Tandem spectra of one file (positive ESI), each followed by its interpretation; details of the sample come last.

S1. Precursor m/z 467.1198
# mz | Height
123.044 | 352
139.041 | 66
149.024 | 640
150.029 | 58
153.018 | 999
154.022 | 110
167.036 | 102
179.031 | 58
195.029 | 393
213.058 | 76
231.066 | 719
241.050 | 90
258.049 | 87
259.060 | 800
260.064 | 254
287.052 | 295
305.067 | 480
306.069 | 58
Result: Taxifolin 7-glucoside, O=C1c2c(O)cc(OC3OC(CO)C(O)C(O)C3O)cc2OC(c2ccc(O)c(O)c2)C1O or a close isomer (C21H22O12, [M+H]+). Likely class: Flavonoids. (p = 0.94). Elutes at 2.0 min.
Structure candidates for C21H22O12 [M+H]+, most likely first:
  Taxifolin 7-glucoside, O=C1c2c(O)cc(OC3OC(CO)C(O)C(O)C3O)cc2OC(c2ccc(O)c(O)c2)C1O: 0.09
  Taxifolin-3-glucoside, O=C1c2c(O)cc(O)cc2OC(c2ccc(O)c(O)c2)C1OC1OC(CO)C(O)C(O)C1O: 0.05
  O=C1c2c(O)cc(O)cc2OC(c2ccc(O)c(OC3OC(CO)C(O)C(O)C3O)c2)C1O: 0.04
  none of these: 0.82
Assigned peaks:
  305.067 C15H13O7+ (loss of C6H10O5)
  259.060 C14H11O5+
  241.050 C14H9O4+
  231.066 C13H11O4+
  195.029 C9H7O5+
  153.018 C7H5O4+
  149.024 C8H5O3+
  123.044 C7H7O2+

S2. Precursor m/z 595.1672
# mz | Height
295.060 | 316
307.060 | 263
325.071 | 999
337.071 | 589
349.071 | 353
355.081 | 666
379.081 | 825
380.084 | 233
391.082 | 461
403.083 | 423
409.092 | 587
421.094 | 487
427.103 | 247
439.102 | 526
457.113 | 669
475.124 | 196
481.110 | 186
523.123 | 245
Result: C27H30O15, seen as [M+H]+. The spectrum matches Vicenin 2, O=c1cc(-c2ccc(O)cc2)oc2c(C3OC(CO)C(O)C(O)C3O)c(O)c(C3OC(CO)C(O)C(O)C3O)c(O)c12 (MSI level 2). Could also be 5,7-dihydroxy-3-(4-hydroxyphenyl)-6,8-bis[3,4,5-trihydroxy-6-(hydroxymethyl)oxan-2-yl]chromen-4-one (O=c1c(-c2ccc(O)cc2)coc2c(C3OC(CO)C(O)C(O)C3O)c(O)c(C3OC(CO)C(O)C(O)C3O)c(O)c12). Compound class: Flavonoids. Elutes at 3.4 min.
Assigned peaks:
  523.123 C27H23O11+ (loss of H8O4)
  475.124 C23H23O11+ (loss of C4H8O4)
  457.113 C23H21O10+ (loss of C4H10O5)
  427.103 C22H19O9+ (loss of C5H12O6)
  355.081 C19H15O7+
  337.071 C19H13O6+
  325.071 C18H13O6+
  307.060 C18H11O5+
  295.060 C17H11O5+

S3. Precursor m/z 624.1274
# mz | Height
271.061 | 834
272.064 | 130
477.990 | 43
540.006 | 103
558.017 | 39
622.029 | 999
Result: No annotation. Elutes at 3.7 min.

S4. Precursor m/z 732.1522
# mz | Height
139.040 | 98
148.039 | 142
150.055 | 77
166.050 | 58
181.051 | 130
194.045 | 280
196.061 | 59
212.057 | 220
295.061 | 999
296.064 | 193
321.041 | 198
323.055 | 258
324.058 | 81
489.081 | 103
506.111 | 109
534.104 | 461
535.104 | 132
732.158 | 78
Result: Not annotated. Elutes at 3.9 min.

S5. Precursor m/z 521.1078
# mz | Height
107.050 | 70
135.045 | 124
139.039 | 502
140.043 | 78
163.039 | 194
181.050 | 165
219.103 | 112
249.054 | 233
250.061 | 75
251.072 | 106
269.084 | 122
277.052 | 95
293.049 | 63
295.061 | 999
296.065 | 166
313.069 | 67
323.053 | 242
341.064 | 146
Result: Ion C27H21O11+, likely [M+H]+ of C27H20O11; structure open. (p = 0.95). Elutes at 3.9 min.
Structure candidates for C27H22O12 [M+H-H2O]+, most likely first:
  Lithospermic acid, O=C(C=Cc1ccc(O)c2c1C(C(=O)O)C(c1ccc(O)c(O)c1)O2)OC(Cc1ccc(O)c(O)c1)C(=O)O: 0.09
  O=C(O)C=Cc1ccc(O)c2c1C(C(=O)OC(Cc1ccc(O)c(O)c1)C(=O)O)C(c1ccc(O)c(O)c1)O2: 0.08
  none of these: 0.83
Assigned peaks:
  295.061 C17H11O5+
  251.072 C16H11O3+
  249.054 C16H9O3+
  181.050 C9H9O4+
  163.039 C9H7O3+
  139.039 C7H7O3+
  135.045 C8H7O2+
  107.050 C7H7O+

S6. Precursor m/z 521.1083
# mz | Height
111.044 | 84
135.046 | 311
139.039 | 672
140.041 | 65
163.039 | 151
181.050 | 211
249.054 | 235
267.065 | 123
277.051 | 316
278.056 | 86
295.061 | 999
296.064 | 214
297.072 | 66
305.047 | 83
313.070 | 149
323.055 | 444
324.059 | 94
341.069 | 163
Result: Ion C27H21O11+, likely [M+H]+ of C27H20O11; structure open. (p = 0.97). Elutes at 4.0 min.
Structure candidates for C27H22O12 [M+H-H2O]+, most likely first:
  Lithospermic acid, O=C(C=Cc1ccc(O)c2c1C(C(=O)O)C(c1ccc(O)c(O)c1)O2)OC(Cc1ccc(O)c(O)c1)C(=O)O: 0.09
  O=C(O)C=Cc1ccc(O)c2c1C(C(=O)OC(Cc1ccc(O)c(O)c1)C(=O)O)C(c1ccc(O)c(O)c1)O2: 0.08
  none of these: 0.83
Assigned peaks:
  323.055 C18H11O6+ (loss of C9H10O5)
  313.070 C17H13O6+
  295.061 C17H11O5+
  267.065 C16H11O4+
  249.054 C16H9O3+
  181.050 C9H9O4+
  163.039 C9H7O3+
  139.039 C7H7O3+
  111.044 C6H7O2+

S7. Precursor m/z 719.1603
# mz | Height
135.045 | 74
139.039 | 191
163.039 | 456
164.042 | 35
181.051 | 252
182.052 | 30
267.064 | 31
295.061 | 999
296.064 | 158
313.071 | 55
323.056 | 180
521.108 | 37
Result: Best ion formula, uncertain: C36H31O16+. (p = 0.70). Elutes at 4.0 min.
Structure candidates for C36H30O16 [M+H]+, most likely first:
  Rabdosiin, O=C(OC(Cc1ccc(O)c(O)c1)C(=O)O)C1=Cc2cc(O)c(O)cc2C(c2ccc(O)c(O)c2)C1C(=O)OC(Cc1ccc(O)c(O)c1)C(=O)O: 0.17
  Salvianolic acid B, O=C(C=Cc1ccc(O)c2c1C(C(=O)OC(Cc1ccc(O)c(O)c1)C(=O)O)C(c1ccc(O)c(O)c1)O2)OC(Cc1ccc(O)c(O)c1)C(=O)O: 0.04
  O=C(OC(Cc1ccc(O)c(O)c1)C(=O)O)C1=Cc2ccc(O)c(O)c2C(c2ccc(O)c(O)c2)C1C(=O)OC(Cc1ccc(O)c(O)c1)C(=O)O: 0.03
  none of these: 0.76
Assigned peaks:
  323.056 C18H11O6+
  313.071 C17H13O6+
  295.061 C17H11O5+
  181.051 C9H9O4+
  163.039 C9H7O3+
  139.039 C7H7O3+
  135.045 C8H7O2+

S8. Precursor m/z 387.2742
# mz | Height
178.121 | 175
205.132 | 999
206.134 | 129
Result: Composition C20H36N4NaO2+; not identified further. (p = 0.98). Elutes at 4.2 min.
Assigned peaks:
  205.132 C10H18N2NaO+ (loss of C10H18N2O)
  178.121 C9H17NNaO+

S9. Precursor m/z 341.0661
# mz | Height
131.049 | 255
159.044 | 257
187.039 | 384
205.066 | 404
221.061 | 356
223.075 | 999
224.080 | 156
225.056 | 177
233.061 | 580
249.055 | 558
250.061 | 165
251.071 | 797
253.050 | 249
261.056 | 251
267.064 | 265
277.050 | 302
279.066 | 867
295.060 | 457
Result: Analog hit: 4-(3,4-dihydroxyphenyl)-6,7-dihydroxynaphthalene-2-carboxylic acid | O=C(O)c1cc(-c2ccc(O)c(O)c2)c2cc(O)c(O)cc2c1 | [M+H]+ | delta +27.9949 | +CO. So [M+H]+ of C18H12O7. The scaffold is a hypothesis. Elutes at 4.2 min.
Assigned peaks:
  295.060 C17H11O5+ (loss of CH2O2)
  279.066 C17H11O4+ (loss of CH2O3)
  277.050 C17H9O4+ (loss of CH2O2 + H2O)
  261.056 C17H9O3+ (loss of CH4O4)
  251.071 C16H11O3+ (loss of C2H2O4)
  249.055 C16H9O3+ (loss of C2H4O4)
  233.061 C16H9O2+ (loss of C2H4O5)
  223.075 C15H11O2+ (loss of C3H2O5)
  221.061 C15H9O2+ (loss of C3H4O5)
  187.039 C11H7O3+ (loss of C7H6O4)
  159.044 C10H7O2+ (loss of C8H6O5)
  131.049 C9H7O+

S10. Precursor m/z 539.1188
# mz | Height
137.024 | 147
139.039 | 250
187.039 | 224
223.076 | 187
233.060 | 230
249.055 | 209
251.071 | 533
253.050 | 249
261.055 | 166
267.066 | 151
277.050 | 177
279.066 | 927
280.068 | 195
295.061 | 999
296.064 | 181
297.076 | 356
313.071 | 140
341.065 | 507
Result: Lithospermic acid, O=C(C=Cc1ccc(O)c2c1C(C(=O)O)C(c1ccc(O)c(O)c1)O2)OC(Cc1ccc(O)c(O)c1)C(=O)O or a close isomer (C27H22O12, [M+H]+). (p = 0.92). Elutes at 4.2 min.
Structure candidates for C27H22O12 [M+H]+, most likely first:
  Lithospermic acid, O=C(C=Cc1ccc(O)c2c1C(C(=O)O)C(c1ccc(O)c(O)c1)O2)OC(Cc1ccc(O)c(O)c1)C(=O)O: 0.19
  O=C(O)C=Cc1ccc(O)c2c1C(C(=O)OC(Cc1ccc(O)c(O)c1)C(=O)O)C(c1ccc(O)c(O)c1)O2: 0.11
  O=C(O)C=Cc1ccc(O)c(O)c1C(=Cc1ccc(O)c(O)c1)C(=O)OC(Cc1ccc(O)c(O)c1)C(=O)O: 0.03
  none of these: 0.67
Assigned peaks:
  341.065 C18H13O7+ (loss of C9H10O5)
  313.071 C17H13O6+
  297.076 C17H13O5+
  295.061 C17H11O5+
  279.066 C17H11O4+
  277.050 C17H9O4+
  267.066 C16H11O4+
  261.055 C17H9O3+
  253.050 C15H9O4+
  251.071 C16H11O3+
  249.055 C16H9O3+
  233.060 C16H9O2+
  223.076 C15H11O2+
  187.039 C11H7O3+
  139.039 C7H7O3+
  137.024 C7H5O3+

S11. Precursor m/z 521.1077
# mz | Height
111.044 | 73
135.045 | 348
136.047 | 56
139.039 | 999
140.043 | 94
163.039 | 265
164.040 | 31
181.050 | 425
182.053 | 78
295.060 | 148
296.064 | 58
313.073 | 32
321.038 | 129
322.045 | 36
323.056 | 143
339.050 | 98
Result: Ion C27H21O11+, likely [M+H]+ of C27H20O11; structure open. (p = 0.96). Elutes at 4.3 min.
Assigned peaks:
  339.050 C18H11O7+ (loss of C9H10O4)
  323.056 C18H11O6+ (loss of C9H10O5)
  295.060 C17H11O5+
  181.050 C9H9O4+
  163.039 C9H7O3+
  139.039 C7H7O3+
  135.045 C8H7O2+
  111.044 C6H7O2+

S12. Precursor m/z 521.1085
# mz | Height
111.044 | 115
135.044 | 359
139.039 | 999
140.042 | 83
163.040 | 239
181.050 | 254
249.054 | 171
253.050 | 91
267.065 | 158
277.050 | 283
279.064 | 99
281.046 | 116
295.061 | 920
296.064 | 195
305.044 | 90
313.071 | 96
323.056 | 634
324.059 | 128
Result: Ion C27H21O11+, likely [M+H]+ of C27H20O11; structure open. (p = 0.98). Elutes at 4.3 min.
Structure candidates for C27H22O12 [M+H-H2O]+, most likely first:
  Lithospermic acid, O=C(C=Cc1ccc(O)c2c1C(C(=O)O)C(c1ccc(O)c(O)c1)O2)OC(Cc1ccc(O)c(O)c1)C(=O)O: 0.09
  O=C(O)C=Cc1ccc(O)c2c1C(C(=O)OC(Cc1ccc(O)c(O)c1)C(=O)O)C(c1ccc(O)c(O)c1)O2: 0.08
  none of these: 0.83
Assigned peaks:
  323.056 C18H11O6+ (loss of C9H10O5)
  313.071 C17H13O6+
  295.061 C17H11O5+
  281.046 C16H9O5+
  277.050 C17H9O4+
  267.065 C16H11O4+
  253.050 C15H9O4+
  249.054 C16H9O3+
  181.050 C9H9O4+
  163.040 C9H7O3+
  139.039 C7H7O3+
  135.044 C8H7O2+
  111.044 C6H7O2+

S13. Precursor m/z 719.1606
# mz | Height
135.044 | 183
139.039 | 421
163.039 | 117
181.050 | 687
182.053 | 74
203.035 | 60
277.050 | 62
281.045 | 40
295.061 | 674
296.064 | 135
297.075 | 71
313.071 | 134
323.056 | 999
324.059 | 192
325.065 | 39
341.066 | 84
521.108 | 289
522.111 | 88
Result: Salvianolic acid B, C36H30O16, [M+H]+, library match (level 2). SMILES O=C(C=Cc1ccc(O)c2c1C(C(=O)OC(Cc1ccc(O)c(O)c1)C(=O)O)C(c1ccc(O)c(O)c1)O2)OC(Cc1ccc(O)c(O)c1)C(=O)O. Compound class: 2-arylbenzofuran flavonoids. Elutes at 4.3 min.
Assigned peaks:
  521.108 C27H21O11+ (loss of C9H10O5)
  341.066 C18H13O7+
  323.056 C18H11O6+
  313.071 C17H13O6+
  295.061 C17H11O5+
  281.045 C16H9O5+
  277.050 C17H9O4+
  203.035 C11H7O4+
  181.050 C9H9O4+ from *C(Cc1ccc(O)c(O)c1)C(=O)O
  163.039 C9H7O3+ caffeoyl acylium
  139.039 C7H7O3+
  135.044 C8H7O2+

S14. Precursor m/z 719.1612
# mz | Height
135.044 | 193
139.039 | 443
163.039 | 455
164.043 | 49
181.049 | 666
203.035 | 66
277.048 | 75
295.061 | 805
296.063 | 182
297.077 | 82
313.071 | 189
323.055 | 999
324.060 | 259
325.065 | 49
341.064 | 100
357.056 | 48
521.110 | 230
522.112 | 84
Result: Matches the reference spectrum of Salvianolic acid B. Formula C36H30O16, ion [M+H]+, structure O=C(C=Cc1ccc(O)c2c1C(C(=O)OC(Cc1ccc(O)c(O)c1)C(=O)O)C(c1ccc(O)c(O)c1)O2)OC(Cc1ccc(O)c(O)c1)C(=O)O. Belongs to Phenylpropanoids and polyketides > 2-arylbenzofuran flavonoids. Elutes at 4.4 min.
Assigned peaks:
  521.110 C27H21O11+ (loss of C9H10O5)
  323.055 C18H11O6+
  313.071 C17H13O6+
  297.077 C17H13O5+
  295.061 C17H11O5+
  203.035 C11H7O4+
  181.049 C9H9O4+ from *C(Cc1ccc(O)c(O)c1)C(=O)O
  163.039 C9H7O3+ caffeoyl acylium
  139.039 C7H7O3+
  135.044 C8H7O2+

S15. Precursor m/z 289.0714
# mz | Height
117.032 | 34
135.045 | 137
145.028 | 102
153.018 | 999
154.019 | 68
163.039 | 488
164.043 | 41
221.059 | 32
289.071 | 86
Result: [M+H]+, C15H12O6, O=C1CC(c2ccc(O)c(O)c2)Oc2cc(O)cc(O)c21, Eriodictyol [level 2] Could also be O=C1c2cc(O)cc(O)c2OCC1c1ccc(O)c(O)c1. Class: Flavonoids. Elutes at 4.5 min.
Assigned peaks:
  289.071 precursor
  163.039 C9H7O3+ (loss of C6H6O3)
  153.018 C7H5O4+ (loss of C8H8O2)
  135.045 C8H7O2+ (loss of C7H6O4)

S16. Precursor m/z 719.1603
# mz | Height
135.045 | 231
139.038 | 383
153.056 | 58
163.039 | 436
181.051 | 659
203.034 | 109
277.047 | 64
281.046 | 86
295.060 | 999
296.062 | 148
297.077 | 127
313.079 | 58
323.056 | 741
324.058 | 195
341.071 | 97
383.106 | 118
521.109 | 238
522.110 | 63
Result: Tentative: Salvianolic acid B (C36H30O16, [M+H]+), O=C(C=Cc1ccc(O)c2c1C(C(=O)OC(Cc1ccc(O)c(O)c1)C(=O)O)C(c1ccc(O)c(O)c1)O2)OC(Cc1ccc(O)c(O)c1)C(=O)O, or a close isomer. Class: Phenylpropanoids and polyketides > 2-arylbenzofuran flavonoids. Elutes at 4.5 min.
Assigned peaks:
  521.109 C27H21O11+ (loss of C9H10O5)
  323.056 C18H11O6+
  297.077 C17H13O5+
  295.060 C17H11O5+
  281.046 C16H9O5+
  203.034 C11H7O4+
  181.051 C9H9O4+
  163.039 C9H7O3+
  135.045 C8H7O2+

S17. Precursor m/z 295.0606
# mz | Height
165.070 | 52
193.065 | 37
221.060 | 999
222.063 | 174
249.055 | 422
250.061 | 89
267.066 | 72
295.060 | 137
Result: Composition C17H11O5+; not identified further. (p = 1.00). Elutes at 4.5 min.
Assigned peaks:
  295.060 precursor
  267.066 C16H11O4+ (loss of CO)
  249.055 C16H9O3+ (loss of CH2O2)
  221.060 C15H9O2+ (loss of C2H2O3)
  165.070 C13H9+ (loss of C4H2O5)

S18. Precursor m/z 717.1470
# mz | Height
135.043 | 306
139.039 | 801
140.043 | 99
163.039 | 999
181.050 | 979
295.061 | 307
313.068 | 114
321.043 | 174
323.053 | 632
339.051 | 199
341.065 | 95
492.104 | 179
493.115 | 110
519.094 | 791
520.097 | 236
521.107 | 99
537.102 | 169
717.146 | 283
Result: Ion C36H29O16+, likely [M+H]+ of C36H28O16; structure open. (p = 0.91). Elutes at 4.8 min.
Structure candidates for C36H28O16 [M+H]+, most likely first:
  Schizotenuin A, O=C(C=Cc1cc(O)c2oc(-c3ccc(O)c(O)c3)c(C(=O)OC(Cc3ccc(O)c(O)c3)C(=O)O)c2c1)OC(Cc1ccc(O)c(O)c1)C(=O)O: 0.30
  O=C(C=Cc1cc(O)c2oc(-c3ccc(O)cc3O)c(C(=O)OC(Cc3ccc(O)c(O)c3)C(=O)O)c2c1)OC(Cc1ccc(O)c(O)c1)C(=O)O: 0.11
  O=C(C=Cc1ccc(O)c2oc(-c3ccc(O)c(O)c3)c(C(=O)OC(Cc3ccc(O)c(O)c3)C(=O)O)c12)OC(Cc1ccc(O)c(O)c1)C(=O)O: 0.04
  none of these: 0.55
Assigned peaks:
  717.146 precursor
  537.102 C27H21O12+ (loss of C9H8O4)
  521.107 C27H21O11+ (loss of C9H8O5)
  519.094 C27H19O11+ (loss of C9H10O5)
  493.115 C26H21O10+
  341.065 C18H13O7+
  339.051 C18H11O7+
  295.061 C17H11O5+
  181.050 C9H9O4+
  163.039 C9H7O3+
  139.039 C7H7O3+

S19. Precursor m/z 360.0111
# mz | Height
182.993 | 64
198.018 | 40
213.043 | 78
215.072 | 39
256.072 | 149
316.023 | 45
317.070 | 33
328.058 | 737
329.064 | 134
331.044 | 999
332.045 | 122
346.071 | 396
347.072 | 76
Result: Unassigned. Elutes at 5.0 min.

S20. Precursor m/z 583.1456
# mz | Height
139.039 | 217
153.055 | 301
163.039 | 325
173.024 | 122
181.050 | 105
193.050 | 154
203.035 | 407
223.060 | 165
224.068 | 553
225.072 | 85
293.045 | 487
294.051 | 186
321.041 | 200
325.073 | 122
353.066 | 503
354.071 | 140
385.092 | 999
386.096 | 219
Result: Ion C29H27O13+, likely [M+H]+ of C29H26O13; structure open. (p = 0.93). Elutes at 5.2 min.
Assigned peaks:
  385.092 C20H17O8+ (loss of C9H10O5)
  353.066 C19H13O7+
  293.045 C17H9O5+
  224.068 C11H12O5+•
  223.060 C11H11O5+
  203.035 C11H7O4+
  193.050 C10H9O4+
  181.050 C9H9O4+
  163.039 C9H7O3+
  153.055 C8H9O3+
  139.039 C7H7O3+

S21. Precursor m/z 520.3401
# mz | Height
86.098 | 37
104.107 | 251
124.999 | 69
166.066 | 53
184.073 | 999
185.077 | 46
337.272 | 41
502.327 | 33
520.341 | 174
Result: Fragments are those of a lysophosphatidylcholine. Mass fits LPC 18:2, C26H50NO7P, as [M+H]+. Elutes at 6.9 min.
Assigned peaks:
  520.341 precursor
  184.073 C5H15NO4P+
  166.066 C12H8N+
  124.999 C2H6O4P+
  104.107 C5H14NO+

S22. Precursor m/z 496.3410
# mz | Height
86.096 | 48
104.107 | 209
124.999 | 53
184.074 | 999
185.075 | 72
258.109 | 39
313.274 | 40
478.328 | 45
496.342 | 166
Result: Fragments are those of a lysophosphatidylcholine. Mass fits LPC 16:0, C24H50NO7P, as [M+H]+. Branching and the place of the chain on the backbone are not determined. Elutes at 7.0 min.
Assigned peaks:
  496.342 precursor
  478.328 C24H49NO6P+ (loss of H2O)
  313.274 C19H37O3+ (loss of C5H14NO4P)
  184.074 C5H15NO4P+
  104.107 C5H14NO+
  86.096 C5H12N+

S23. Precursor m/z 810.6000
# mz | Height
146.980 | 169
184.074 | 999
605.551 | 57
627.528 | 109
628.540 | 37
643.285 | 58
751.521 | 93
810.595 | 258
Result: Composition C44H86NNaO8P+; not identified further. Likely class: Glycerophospholipids. (p = 0.95). Elutes at 9.7 min.

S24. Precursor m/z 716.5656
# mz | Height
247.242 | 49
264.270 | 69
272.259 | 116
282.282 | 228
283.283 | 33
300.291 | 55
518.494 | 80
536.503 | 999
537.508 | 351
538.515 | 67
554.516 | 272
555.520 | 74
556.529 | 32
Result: Ion C40H78NO9+, likely [M+H]+ of C40H77NO9; structure open. Likely class: Sphingolipids. (p = 0.99). Elutes at 10.1 min.
Assigned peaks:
  554.516 C34H68NO4+ (loss of C6H10O5)
  536.503 C34H66NO3+ (loss of C6H12O6)
  518.494 C34H64NO2+ (loss of C6H14O7)
  300.291 C18H38NO2+
  272.259 C16H34NO2+
  264.270 C18H34N+
  247.242 C18H31+

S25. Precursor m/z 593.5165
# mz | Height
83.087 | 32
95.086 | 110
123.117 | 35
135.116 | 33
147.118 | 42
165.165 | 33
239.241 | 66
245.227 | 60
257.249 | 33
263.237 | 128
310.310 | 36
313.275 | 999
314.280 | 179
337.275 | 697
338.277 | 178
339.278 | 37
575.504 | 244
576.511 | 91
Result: Ion C37H69O5+, likely [M+H]+ of C37H68O5; structure open. Likely class: Glycerolipids. (p = 0.99). Elutes at 10.6 min.
Assigned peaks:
  575.504 C37H67O4+ (loss of H2O)
  337.275 C21H37O3+
  313.275 C19H37O3+
  263.237 C18H31O+
  245.227 C18H29+
  95.086 C7H11+

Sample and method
Source given for the study: food metagenome
MS platform: maXis
Study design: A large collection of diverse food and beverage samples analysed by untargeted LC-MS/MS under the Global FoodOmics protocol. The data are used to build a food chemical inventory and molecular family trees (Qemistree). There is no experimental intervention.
Material: oregano, fresh, garden
Data set: GFOP - subsets - Qemistree
Keywords: food, global foodomics
MassIVE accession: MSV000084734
